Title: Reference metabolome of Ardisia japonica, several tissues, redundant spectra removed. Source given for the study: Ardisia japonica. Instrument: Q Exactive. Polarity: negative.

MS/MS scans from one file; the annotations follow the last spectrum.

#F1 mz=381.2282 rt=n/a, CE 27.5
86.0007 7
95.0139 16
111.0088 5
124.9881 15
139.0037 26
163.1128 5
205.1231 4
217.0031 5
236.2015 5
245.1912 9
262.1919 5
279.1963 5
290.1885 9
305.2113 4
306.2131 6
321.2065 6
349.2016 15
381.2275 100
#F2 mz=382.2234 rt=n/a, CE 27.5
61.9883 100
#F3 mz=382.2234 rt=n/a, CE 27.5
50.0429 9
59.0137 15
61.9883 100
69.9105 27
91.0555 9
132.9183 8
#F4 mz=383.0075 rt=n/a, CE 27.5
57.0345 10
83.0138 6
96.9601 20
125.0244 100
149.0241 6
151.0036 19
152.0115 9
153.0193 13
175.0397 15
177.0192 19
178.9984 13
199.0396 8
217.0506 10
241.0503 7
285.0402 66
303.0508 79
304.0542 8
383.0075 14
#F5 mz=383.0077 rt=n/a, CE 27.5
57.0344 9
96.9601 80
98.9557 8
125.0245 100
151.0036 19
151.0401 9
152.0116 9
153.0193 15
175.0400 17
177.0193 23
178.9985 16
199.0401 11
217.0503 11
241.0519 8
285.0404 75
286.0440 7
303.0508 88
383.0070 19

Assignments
F1 (381.2282): Composition C21H33O6-; not identified further. Confidence 0.99.
F2 (382.2234): Composition C20H32NO6-; not identified further.
F3 (382.2234): Composition C20H32NO6-; not identified further. Confidence 0.93.
F4 (383.0075): Composition C15H11O10S-; not identified further. Likely class: Flavonoids. Confidence 1.00.
F5 (383.0077): C15H11O10S-; most likely C15H12O10S as [M-H]-. No structure assigned. Likely class: Flavonoids.
